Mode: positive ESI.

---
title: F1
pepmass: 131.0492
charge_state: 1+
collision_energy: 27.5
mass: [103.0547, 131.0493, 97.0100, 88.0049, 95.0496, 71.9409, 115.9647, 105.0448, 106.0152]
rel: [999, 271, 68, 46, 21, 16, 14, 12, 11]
label: ["C8H7+", "precursor", null, null, null, null, null, null, null]
Call: The ion is C9H7O+.
Possible structures for C9H8O2 [M+H-H2O]+ (probability): Cinnamic acid, O=C(O)C=Cc1ccccc1 0.30; not listed 0.70

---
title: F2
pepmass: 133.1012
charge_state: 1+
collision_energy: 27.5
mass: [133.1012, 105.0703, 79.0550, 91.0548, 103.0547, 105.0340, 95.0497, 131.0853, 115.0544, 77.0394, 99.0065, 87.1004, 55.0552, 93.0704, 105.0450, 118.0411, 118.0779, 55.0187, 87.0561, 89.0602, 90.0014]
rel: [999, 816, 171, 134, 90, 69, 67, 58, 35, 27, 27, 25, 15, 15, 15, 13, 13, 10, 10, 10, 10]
label: ["precursor", "C8H9+", "C6H7+", "C7H7+", "C8H7+", null, null, null, null, null, null, null, null, null, null, null, null, null, null, null, null]
Call: The ion is C10H13+. Class: Benzene and substituted derivatives.

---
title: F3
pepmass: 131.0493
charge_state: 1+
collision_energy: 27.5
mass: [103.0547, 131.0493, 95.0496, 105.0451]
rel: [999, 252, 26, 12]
label: ["C8H7+", "precursor", null, null]
Call: The ion is C9H7O+.
Possible structures for C9H8O2 [M+H-H2O]+ (probability): Cinnamic acid, O=C(O)C=Cc1ccccc1 0.30; not listed 0.70

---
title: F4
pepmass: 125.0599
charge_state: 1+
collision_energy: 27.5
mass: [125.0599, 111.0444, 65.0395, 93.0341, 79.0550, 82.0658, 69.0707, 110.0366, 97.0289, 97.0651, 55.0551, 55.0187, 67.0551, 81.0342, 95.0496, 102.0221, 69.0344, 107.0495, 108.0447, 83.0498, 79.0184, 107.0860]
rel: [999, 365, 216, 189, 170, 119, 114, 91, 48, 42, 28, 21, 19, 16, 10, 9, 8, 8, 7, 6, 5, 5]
label: ["precursor", "C6H7O2+", "C5H5+", "C6H5O+", "C6H7+", null, "C5H9+", "C6H6O2+•", "C5H5O2+", "C6H9O+", "C4H7+", "C3H3O+", "C5H7+", "C5H5O+", null, null, null, null, null, null, null, null]
Call: The ion is C7H9O2+.
Possible structures for C7H8O2 [M+H]+ (probability): Guaiacol, COc1ccccc1O 0.26; not listed 0.74

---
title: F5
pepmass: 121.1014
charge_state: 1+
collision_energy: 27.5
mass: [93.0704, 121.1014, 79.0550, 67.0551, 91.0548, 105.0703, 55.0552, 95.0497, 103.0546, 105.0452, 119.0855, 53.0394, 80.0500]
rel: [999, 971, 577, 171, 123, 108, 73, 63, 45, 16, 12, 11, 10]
label: ["C7H9+", "precursor", "C6H7+", "C5H7+", "C7H7+", "C8H9+", "C4H7+", null, null, null, null, null, null]
Call: The ion is C9H13+.
Possible structures for C9H14O [M+H-H2O]+ (probability): cyclonona-2,6-dien-1-ol, OC1C=CCCC=CCC1 0.06; nona-3,5,7-trien-2-ol, CC=CC=CC=CC(C)O 0.03; not listed 0.91

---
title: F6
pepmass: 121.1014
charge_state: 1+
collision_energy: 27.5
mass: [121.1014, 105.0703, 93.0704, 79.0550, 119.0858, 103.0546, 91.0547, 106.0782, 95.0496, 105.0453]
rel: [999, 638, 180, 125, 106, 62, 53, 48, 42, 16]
label: ["precursor", "C8H9+", "C7H9+", "C6H7+", null, null, "C7H7+", null, null, null]
Call: The ion is C9H13+. Class: Benzene and substituted derivatives.

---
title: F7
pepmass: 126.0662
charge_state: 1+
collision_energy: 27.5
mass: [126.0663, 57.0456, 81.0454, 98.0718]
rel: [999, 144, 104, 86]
label: ["precursor", "C2H5N2+", "C4H5N2+", "C4H8N3+"]
Call: C5H8N3O+; most likely C5H7N3O as [M+H]+. No structure assigned.
Possible structures for C5H7N3O [M+H]+ (probability): 5-amino-2-methyl-5H-pyrimidin-4-one, CC1=NC(=O)C(N)C=N1 0.06; 5-formamido-1-methylpyrazole, Cn1nccc1NC=O 0.05; 4-(methylamino)pyrimidin-5-ol, CN=c1[nH]cncc1O (in silico) 0.04; not listed 0.85

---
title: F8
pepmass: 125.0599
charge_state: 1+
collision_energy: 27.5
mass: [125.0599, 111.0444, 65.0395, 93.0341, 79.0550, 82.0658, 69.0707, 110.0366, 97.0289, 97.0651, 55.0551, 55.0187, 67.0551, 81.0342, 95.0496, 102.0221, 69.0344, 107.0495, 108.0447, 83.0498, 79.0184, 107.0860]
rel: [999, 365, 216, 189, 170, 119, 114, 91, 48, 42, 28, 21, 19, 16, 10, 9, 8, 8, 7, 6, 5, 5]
label: ["precursor", "C6H7O2+", "C5H5+", "C6H5O+", "C6H7+", null, "C5H9+", "C6H6O2+•", "C5H5O2+", "C6H9O+", "C4H7+", "C3H3O+", "C5H7+", "C5H5O+", null, null, null, null, null, null, null, null]
Call: The ion is C7H9O2+.
Possible structures for C7H8O2 [M+H]+ (probability): Guaiacol, COc1ccccc1O 0.26; not listed 0.74

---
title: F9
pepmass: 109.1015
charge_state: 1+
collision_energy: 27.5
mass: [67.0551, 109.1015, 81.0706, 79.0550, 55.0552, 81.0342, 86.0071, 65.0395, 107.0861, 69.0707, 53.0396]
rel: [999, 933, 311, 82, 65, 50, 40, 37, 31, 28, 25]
label: ["C5H7+", "precursor", "C6H9+", "C6H7+", "C4H7+", null, null, null, null, null, null]
Call: The ion is C8H13+.

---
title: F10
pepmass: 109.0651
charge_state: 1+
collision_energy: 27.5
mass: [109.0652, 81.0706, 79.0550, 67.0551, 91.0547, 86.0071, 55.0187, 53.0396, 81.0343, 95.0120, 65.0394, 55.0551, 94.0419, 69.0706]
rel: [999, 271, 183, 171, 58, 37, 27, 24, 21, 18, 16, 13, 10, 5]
label: ["precursor", "C6H9+", "C6H7+", "C5H7+", "C7H7+", null, "C3H3O+", "C4H5+", "C5H5O+", null, "C5H5+", "C4H7+", null, null]
Call: C7H9O+; most likely C7H8O as [M+H]+. No structure assigned.

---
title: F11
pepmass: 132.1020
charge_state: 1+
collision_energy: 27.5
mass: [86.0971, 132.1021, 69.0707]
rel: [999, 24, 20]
label: ["C5H12N+", "precursor", null]
Call: C6H14NO2+; most likely C6H13NO2 as [M+H]+. No structure assigned. Class: Carboxylic acids and derivatives.
Possible structures for C6H13NO2 [M+H]+ (probability): Leucine, CC(C)CC(N)C(=O)O 0.47; Isoleucine, CCC(C)C(N)C(=O)O 0.12; Norleucine, CCCCC(N)C(=O)O 0.03; not listed 0.38

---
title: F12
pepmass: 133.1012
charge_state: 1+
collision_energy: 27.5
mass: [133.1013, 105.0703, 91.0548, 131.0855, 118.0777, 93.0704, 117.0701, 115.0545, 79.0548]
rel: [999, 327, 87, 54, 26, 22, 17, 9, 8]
label: ["precursor", "C8H9+", "C7H7+", null, null, "C7H9+", "C9H9+", null, null]
Call: The ion is C10H13+.

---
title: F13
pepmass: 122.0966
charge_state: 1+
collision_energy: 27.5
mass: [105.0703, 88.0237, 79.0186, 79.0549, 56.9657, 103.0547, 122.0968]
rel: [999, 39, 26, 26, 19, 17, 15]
label: ["C8H9+", null, null, null, null, null, "precursor"]
Call: The ion is C8H12N+. Class: Benzene and substituted derivatives.

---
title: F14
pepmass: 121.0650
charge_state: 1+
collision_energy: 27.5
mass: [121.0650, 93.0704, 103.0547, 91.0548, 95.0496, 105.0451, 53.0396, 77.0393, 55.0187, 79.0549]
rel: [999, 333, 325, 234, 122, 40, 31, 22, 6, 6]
label: ["precursor", "C7H9+", "C8H7+", "C7H7+", "C6H7O+", null, "C4H5+", "C6H5+", null, null]
Call: The ion is C8H9O+.

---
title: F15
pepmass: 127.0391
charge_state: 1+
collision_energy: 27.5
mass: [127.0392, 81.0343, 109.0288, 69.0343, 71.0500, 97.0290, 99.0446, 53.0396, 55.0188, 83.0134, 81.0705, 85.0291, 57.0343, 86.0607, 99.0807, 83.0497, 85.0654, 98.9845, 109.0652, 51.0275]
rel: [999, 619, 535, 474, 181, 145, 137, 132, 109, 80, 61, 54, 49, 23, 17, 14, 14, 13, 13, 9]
label: ["precursor", "C5H5O+", "C6H5O2+", "C4H5O+", "C4H7O+", "C5H5O2+", "C5H7O2+", null, "C3H3O+", "C4H3O2+", null, "C4H5O2+", "C3H5O+", null, null, null, null, null, null, null]
Call: The ion is C6H7O3+.

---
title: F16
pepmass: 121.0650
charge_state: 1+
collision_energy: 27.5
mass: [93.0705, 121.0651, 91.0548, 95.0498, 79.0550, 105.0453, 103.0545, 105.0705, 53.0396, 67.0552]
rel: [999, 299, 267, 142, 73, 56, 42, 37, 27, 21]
label: ["C7H9+", "precursor", "C7H7+", "C6H7O+", "C6H7+", null, "C8H7+", null, null, null]
Call: The ion is C8H9O+.

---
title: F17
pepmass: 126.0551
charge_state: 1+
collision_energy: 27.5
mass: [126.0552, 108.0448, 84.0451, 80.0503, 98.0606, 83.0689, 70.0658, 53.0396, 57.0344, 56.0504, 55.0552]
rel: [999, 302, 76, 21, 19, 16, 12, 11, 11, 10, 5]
label: ["precursor", "C6H6NO+", "C4H6NO+", "C5H6N+", "C5H8NO+", null, null, null, null, null, null]
Call: C6H8NO2+; most likely C6H7NO2 as [M+H]+. No structure assigned.
Possible structures for C6H7NO2 [M+H]+ (probability): 4-Aminocatechol, Nc1ccc(O)c(O)c1 0.13; 3-aminobenzene-1,2-diol, Nc1cccc(O)c1O 0.03; 4-aminobenzene-1,3-diol, Nc1ccc(O)cc1O 0.03; not listed 0.81

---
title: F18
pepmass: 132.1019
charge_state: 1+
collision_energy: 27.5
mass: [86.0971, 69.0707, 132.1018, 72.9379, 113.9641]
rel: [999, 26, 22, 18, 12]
label: ["C5H12N+", null, "precursor", null, null]
Call: C6H14NO2+; most likely C6H13NO2 as [M+H]+. No structure assigned. Class: Carboxylic acids and derivatives.
Possible structures for C6H13NO2 [M+H]+ (probability): Leucine, CC(C)CC(N)C(=O)O 0.42; Norleucine, CCCCC(N)C(=O)O 0.16; Isoleucine, CCC(C)C(N)C(=O)O 0.03; not listed 0.39

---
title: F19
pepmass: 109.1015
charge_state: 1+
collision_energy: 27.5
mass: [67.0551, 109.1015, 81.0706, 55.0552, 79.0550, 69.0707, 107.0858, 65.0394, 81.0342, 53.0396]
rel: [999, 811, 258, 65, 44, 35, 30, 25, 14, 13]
label: ["C5H7+", "precursor", "C6H9+", "C4H7+", "C6H7+", null, null, null, null, null]
Call: The ion is C8H13+.

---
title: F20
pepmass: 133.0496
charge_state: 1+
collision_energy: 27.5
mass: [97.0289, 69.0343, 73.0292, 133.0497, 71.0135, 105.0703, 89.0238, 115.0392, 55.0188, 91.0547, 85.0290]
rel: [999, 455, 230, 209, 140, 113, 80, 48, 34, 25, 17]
label: ["C5H5O2+", "C4H5O+", "C3H5O2+", "precursor", "C3H3O2+", null, "C3H5O3+", "C5H7O3+", null, null, null]
Call: The ion is C5H9O4+.
Possible structures for C5H8O4 [M+H]+ (probability): 4,6-dihydroxyoxan-2-one, O=C1CC(O)CC(O)O1 0.13; 2,3,4-trihydroxycyclopentan-1-one, O=C1CC(O)C(O)C1O 0.05; not listed 0.82

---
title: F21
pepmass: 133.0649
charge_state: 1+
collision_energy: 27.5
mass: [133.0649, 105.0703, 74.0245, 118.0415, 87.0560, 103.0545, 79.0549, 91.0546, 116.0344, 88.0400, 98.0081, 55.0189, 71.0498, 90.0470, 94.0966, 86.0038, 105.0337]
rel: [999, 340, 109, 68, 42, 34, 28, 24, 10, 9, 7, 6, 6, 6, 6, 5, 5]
label: ["precursor", "C8H9+", null, "C8H6O+•", null, "C8H7+", "C6H7+", "C7H7+", null, null, null, null, null, null, null, null, null]
Call: The ion is C9H9O+.

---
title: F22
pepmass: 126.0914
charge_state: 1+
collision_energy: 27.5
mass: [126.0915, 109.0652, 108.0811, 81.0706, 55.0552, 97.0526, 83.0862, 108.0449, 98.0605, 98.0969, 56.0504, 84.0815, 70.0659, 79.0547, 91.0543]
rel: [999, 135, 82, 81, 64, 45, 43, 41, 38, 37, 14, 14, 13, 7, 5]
label: ["precursor", "C7H9O+", "C7H10N+", "C6H9+", "C4H7+", null, "C6H11+", null, "C5H8NO+", "C6H12N+", "C3H6N+", "C5H10N+", "C4H8N+", "C6H7+", null]
Call: The ion is C7H12NO+.

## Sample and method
Study organism: Coptis chinensis
Mass spectrometer: Q Exactive
Data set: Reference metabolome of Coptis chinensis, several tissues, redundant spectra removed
